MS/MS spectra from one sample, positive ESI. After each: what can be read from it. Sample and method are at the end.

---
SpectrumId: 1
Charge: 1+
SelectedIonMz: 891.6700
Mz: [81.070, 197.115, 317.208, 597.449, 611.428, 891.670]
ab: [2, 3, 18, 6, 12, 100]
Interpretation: Unknown. Retention 22.6 min.

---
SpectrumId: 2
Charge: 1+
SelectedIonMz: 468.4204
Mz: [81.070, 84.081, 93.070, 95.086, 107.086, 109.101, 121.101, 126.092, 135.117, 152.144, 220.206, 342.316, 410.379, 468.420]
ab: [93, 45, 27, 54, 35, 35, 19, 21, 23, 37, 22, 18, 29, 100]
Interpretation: Assigned ions: 95.086 C7H11+, 81.070 C6H9+. C32H54NO+; most likely C32H53NO as [M+H]+. No structure assigned. Likely class: Prenol lipids. Estimated probability 0.86. Retention 22.4 min.

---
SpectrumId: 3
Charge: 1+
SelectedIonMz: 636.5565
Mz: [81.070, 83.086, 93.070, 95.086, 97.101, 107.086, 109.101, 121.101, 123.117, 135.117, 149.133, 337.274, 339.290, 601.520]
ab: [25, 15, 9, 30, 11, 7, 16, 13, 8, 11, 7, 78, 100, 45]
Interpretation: Assigned ions: 339.290 C21H39O3+, 337.274 C21H37O3+. diacylglycerol; DG 18:1_18:2; C39H70O5; [M+NH4]+. Chain lengths come from the fragments; sn-positions and double-bond positions are open. Retention 22.4 min.

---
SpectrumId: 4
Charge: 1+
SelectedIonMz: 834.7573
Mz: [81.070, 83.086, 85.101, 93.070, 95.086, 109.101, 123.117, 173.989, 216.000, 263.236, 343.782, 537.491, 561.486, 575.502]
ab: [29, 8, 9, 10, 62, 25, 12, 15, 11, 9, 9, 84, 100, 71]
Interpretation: Fragment formulas: 575.502 C37H67O4+, 561.486 C36H65O4+, 95.086 C7H11+. Lipid: TG 49:2 (C52H96O6, [M+NH4]+). Sum composition; the individual chains are not resolved. Retention 22.5 min.

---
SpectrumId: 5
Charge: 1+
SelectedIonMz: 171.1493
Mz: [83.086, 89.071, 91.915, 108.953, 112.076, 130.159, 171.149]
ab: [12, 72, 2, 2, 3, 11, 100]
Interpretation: Fragments: 89.071 C3H9N2O+, 83.086 C6H11+. C9H19N2O+; most likely C9H18N2O as [M+H]+. No structure assigned. Estimated probability 0.96. Retention 22.2 min.

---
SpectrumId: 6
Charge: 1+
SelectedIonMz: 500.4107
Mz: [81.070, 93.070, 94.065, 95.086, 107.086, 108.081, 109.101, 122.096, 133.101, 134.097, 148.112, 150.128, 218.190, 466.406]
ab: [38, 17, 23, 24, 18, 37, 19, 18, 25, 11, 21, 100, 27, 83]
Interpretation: Fragment formulas: 218.190 C15H24N+, 150.128 C10H16N+, 133.101 C10H13+, 108.081 C7H10N+, 95.086 C7H11+, 81.070 C6H9+. Ion formula C32H54NO3+; adduct and structure open. Estimated probability 0.98. Retention 22.4 min.

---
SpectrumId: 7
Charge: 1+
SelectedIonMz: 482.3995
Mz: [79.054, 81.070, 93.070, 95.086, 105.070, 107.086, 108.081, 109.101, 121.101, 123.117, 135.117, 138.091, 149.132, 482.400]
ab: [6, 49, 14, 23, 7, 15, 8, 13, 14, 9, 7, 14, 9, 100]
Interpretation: Fragment formulas: 95.086 C7H11+, 81.070 C6H9+. C32H52NO2+; most likely C32H51NO2 as [M+H]+. No structure assigned. Estimated probability 0.77. Retention 22.3 min.

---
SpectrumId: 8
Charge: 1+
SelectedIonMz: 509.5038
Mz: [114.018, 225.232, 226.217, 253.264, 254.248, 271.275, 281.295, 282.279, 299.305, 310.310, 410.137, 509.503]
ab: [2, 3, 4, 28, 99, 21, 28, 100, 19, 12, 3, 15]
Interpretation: Fragments: 282.279 C18H36NO+, 254.248 C16H32NO+. C32H65N2O2+; most likely C32H64N2O2 as [M+H]+. No structure assigned. Estimated probability 0.93. Retention 22.8 min.
Structure candidates for C32H64N2O2 [M+H]+, most likely first: N-[2-(tetradecanoylamino)ethyl]hexadecanamide, CCCCCCCCCCCCCCCC(=O)NCCNC(=O)CCCCCCCCCCCCC: 50% | other: 50%

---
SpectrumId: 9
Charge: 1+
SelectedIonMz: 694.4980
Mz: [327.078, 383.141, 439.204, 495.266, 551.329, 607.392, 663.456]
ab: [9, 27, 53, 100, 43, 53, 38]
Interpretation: No confident match or formula. Retention 22.0 min.

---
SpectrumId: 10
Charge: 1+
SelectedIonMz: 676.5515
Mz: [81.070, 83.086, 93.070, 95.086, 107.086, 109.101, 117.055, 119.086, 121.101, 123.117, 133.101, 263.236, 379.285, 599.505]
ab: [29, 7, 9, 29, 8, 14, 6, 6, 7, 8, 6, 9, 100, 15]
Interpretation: Peaks explained: 379.285 C23H39O4+, 95.086 C7H11+, 81.070 C6H9+. Best ion formula, uncertain: C41H74NO6+. Retention 22.3 min.

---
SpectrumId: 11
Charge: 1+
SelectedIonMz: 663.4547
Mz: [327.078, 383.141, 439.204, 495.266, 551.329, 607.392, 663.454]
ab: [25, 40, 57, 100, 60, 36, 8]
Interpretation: Main product ions: 551.329 C34H48O4P+, 495.266 C30H40O4P+. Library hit: Tris(2,4-di-tert-butylphenyl)phosphate; C42H63O4P; [M+H]+; CC(C)(C)c1ccc(OP(=O)(Oc2ccc(C(C)(C)C)cc2C(C)(C)C)Oc2ccc(C(C)(C)C)cc2C(C)(C)C)c(C(C)(C)C)c1. (Organic acids and derivatives > Organic phosphoric acids and derivatives). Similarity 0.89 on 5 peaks. Co-elutes with scan 9, which gives this ion as a fragment: possibly formed in the source. Retention 22.1 min.

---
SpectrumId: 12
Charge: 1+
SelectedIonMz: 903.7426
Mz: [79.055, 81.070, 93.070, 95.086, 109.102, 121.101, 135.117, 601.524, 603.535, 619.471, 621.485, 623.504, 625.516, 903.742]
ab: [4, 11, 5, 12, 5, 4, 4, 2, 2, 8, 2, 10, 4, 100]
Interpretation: Assigned ions: 95.086 C7H11+, 81.070 C6H9+. C57H100NaO6+; most likely C57H100O6 as [M+Na]+. No structure assigned. Likely class: Glycerolipids. Estimated probability 0.96. Retention 22.9 min.

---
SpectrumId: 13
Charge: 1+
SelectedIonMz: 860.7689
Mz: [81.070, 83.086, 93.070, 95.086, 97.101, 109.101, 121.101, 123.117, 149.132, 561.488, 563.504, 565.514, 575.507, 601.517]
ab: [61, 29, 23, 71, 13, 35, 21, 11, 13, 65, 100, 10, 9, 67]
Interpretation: Peaks explained: 563.504 C36H67O4+, 561.488 C36H65O4+, 109.101 C8H13+, 95.086 C7H11+, 83.086 C6H11+, 81.070 C6H9+. triacylglycerol; TG 51:3; C54H98O6; [M+NH4]+. Only the total of carbons and double bonds is known. Retention 22.9 min.

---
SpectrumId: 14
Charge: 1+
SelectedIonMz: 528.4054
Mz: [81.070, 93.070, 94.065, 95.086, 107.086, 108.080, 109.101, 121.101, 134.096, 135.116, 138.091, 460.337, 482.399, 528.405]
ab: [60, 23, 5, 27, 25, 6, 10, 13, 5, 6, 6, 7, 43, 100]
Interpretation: Peaks explained: 482.399 C32H52NO2+, 81.070 C6H9+. Ion formula C33H54NO4+; adduct and structure open. Estimated probability 0.99. Retention 22.4 min.

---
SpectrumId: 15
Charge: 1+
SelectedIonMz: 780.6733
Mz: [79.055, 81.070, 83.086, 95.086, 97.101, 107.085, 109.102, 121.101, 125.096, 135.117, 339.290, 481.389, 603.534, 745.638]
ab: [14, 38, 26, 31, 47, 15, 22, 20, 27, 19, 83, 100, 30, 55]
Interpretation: Main product ions: 481.389 C29H53O5+, 339.290 C21H39O3+. C47H90NO7+; most likely C47H86O7 as [M+NH4]+. No structure assigned. Likely class: Glycerolipids. Estimated probability 0.99. Retention 22.1 min.

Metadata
Organism: Fusarium culmorum
Instrument: Q-Exactive
Preparation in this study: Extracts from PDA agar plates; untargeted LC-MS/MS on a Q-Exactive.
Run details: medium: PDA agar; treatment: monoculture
Title: Fusarium - Serratia Interaction
